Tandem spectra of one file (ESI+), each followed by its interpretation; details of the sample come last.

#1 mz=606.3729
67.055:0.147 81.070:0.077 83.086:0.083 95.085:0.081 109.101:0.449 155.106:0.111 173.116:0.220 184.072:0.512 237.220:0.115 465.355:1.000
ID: Ion formula C30H57NO9P+; adduct and structure open. Estimated probability 0.97. Retention 1497 s.
Peak formulas, by exact mass: 67.055 = C5H7+; 81.070 = C6H9+; 83.086 = C6H11+; 95.085 = C7H11+; 109.101 = C8H13+; 155.106 = C9H15O2+; 173.116 = C9H17O3+; 184.072 = C5H15NO4P+; 237.220 = C16H29O+; 465.355 = C28H49O5+

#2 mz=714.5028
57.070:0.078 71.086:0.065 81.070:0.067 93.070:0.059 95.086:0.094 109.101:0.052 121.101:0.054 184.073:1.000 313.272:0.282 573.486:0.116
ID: Ion formula C39H73NO8P+; adduct and structure open. Estimated probability 0.99. Retention 1499 s.
Peak formulas, by exact mass: 57.070 = C4H9+; 71.086 = C5H11+; 81.070 = C6H9+; 93.070 = C7H9+; 95.086 = C7H11+; 109.101 = C8H13+; 121.101 = C9H13+; 184.073 = C5H15NO4P+; 313.272 = C19H37O3+; 573.486 = C37H65O4+

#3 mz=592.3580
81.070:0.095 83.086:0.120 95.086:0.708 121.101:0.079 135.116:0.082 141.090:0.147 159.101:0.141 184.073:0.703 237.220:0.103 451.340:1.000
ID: Ion formula C29H55NO9P+; adduct and structure open. Estimated probability 0.96. Retention 1502 s.
Peak formulas, by exact mass: 81.070 = C6H9+; 83.086 = C6H11+; 95.086 = C7H11+; 121.101 = C9H13+; 135.116 = C10H15+; 141.090 = C8H13O2+; 159.101 = C8H15O3+; 184.073 = C5H15NO4P+; 237.220 = C16H29O+; 451.340 = C27H47O5+

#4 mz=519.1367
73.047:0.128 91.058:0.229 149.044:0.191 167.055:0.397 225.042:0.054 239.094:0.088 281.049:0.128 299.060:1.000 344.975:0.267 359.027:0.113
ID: No confident match or formula. Retention 1503 s.

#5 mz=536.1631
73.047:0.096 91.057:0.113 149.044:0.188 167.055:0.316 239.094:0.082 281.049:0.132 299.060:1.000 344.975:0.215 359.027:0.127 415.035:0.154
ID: Not annotated. Retention 1504 s.

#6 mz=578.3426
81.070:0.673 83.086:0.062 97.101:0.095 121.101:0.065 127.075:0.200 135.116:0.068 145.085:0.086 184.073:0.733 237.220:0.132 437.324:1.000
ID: Ion formula C28H53NO9P+; adduct and structure open. Class: Glycerophospholipids. Estimated probability 0.94. Retention 1504 s.
Peak formulas, by exact mass: 81.070 = C6H9+; 83.086 = C6H11+; 97.101 = C7H13+; 121.101 = C9H13+; 127.075 = C7H11O2+; 135.116 = C10H15+; 145.085 = C7H13O3+; 184.073 = C5H15NO4P+; 237.220 = C16H29O+; 437.324 = C26H45O5+

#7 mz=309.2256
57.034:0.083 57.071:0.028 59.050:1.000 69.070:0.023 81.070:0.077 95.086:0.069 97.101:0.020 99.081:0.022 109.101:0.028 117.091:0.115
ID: C15H33O6+; most likely C15H32O6 as [M+H]+. No structure assigned. Estimated probability 0.88. Retention 1504 s.
Peak formulas, by exact mass: 57.034 = C3H5O+; 59.050 = C3H7O+; 81.070 = C6H9+; 95.086 = C7H11+; 117.091 = C6H13O2+
Ranked candidates for C15H32O6 [M+H]+: PPG (5), CC(O)COC(C)COC(C)COC(C)COC(C)CO 30%; CC(O)COCC(C)OC(C)COCC(C)OC(C)CO 5%; CC(O)COC(C)COCC(C)OCC(C)OCC(C)O 3%; something else 62%

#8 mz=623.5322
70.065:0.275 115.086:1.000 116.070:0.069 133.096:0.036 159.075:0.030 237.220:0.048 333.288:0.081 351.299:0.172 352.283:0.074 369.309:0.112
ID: C37H71N2O5+; most likely C37H70N2O5 as [M+H]+. No structure assigned. Estimated probability 0.98. Retention 1505 s.
Peak formulas, by exact mass: 70.065 = C4H8N+; 115.086 = C5H11N2O+; 116.070 = C5H10NO2+; 237.220 = C16H29O+; 333.288 = C21H37N2O+; 351.299 = C21H39N2O2+; 352.283 = C21H38NO3+; 369.309 = C21H41N2O3+
Ranked candidates for C37H70N2O5 [M+H]+: CCCCCCC=CCCCCCCCC(=O)OC(CCCCCCCCCCCCC)CC(=O)NC(CCCN)C(=O)O (in silico) 12%; CCCCCCC=CCCCCCCCC(=O)OC(CCCCCCCC)CCCCCCC(=O)NC(CCCN)C(=O)O 10%; CCCCCCC=CCCCCCCCC(=O)OC(CCCCCCC)CCCCCCCC(=O)NC(CCCN)C(=O)O (in silico) 3%; something else 75%

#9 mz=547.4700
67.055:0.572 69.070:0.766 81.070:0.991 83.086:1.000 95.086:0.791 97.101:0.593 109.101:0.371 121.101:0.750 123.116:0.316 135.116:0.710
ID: Ion formula C35H63O4+; adduct and structure open. Estimated probability 0.99. Retention 1508 s.
Peak formulas, by exact mass: 67.055 = C5H7+; 69.070 = C5H9+; 81.070 = C6H9+; 83.086 = C6H11+; 95.086 = C7H11+; 97.101 = C7H13+; 109.101 = C8H13+; 121.101 = C9H13+; 123.116 = C9H15+; 135.116 = C10H15+

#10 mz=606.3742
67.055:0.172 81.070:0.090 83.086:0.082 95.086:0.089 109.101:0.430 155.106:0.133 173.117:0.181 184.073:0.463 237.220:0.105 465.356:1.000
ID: Ion formula C30H57NO9P+; adduct and structure open. Class: Glycerophospholipids. Estimated probability 0.97. Retention 1508 s.
Peak formulas, by exact mass: 67.055 = C5H7+; 81.070 = C6H9+; 83.086 = C6H11+; 95.086 = C7H11+; 109.101 = C8H13+; 155.106 = C9H15O2+; 173.117 = C9H17O3+; 184.073 = C5H15NO4P+; 237.220 = C16H29O+; 465.356 = C28H49O5+

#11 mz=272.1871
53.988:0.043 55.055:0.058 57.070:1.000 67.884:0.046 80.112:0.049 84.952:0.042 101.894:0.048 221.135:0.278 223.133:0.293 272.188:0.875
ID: Not annotated. Retention 1509 s.

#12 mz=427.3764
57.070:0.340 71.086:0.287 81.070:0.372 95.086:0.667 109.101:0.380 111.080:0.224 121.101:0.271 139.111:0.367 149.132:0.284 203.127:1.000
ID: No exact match. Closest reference: MG 24:1 ([M+H]+ 441.3938), shifted by -14.0157 (-CH2). 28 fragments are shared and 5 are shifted. That gives C26H50O4 ([M+H]+). Treat the relationship as a lead only. Retention 1511 s.
Peak formulas, by exact mass: 57.070 = C4H9+; 71.086 = C5H11+; 81.070 = C6H9+; 95.086 = C7H11+; 109.101 = C8H13+; 111.080 = C7H11O+; 121.101 = C9H13+; 139.111 = C9H15O+; 149.132 = C11H17+

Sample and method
Sample origin: Pseudovibrio ascidiaceicola
Acquired on: Q Exactive Plus
Preparation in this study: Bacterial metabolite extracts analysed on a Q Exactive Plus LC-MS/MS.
Setting: Wadden Sea isolate
Material: bacterial metabolite extract
Project: microbeMASST submission MPI Bremen
MassIVE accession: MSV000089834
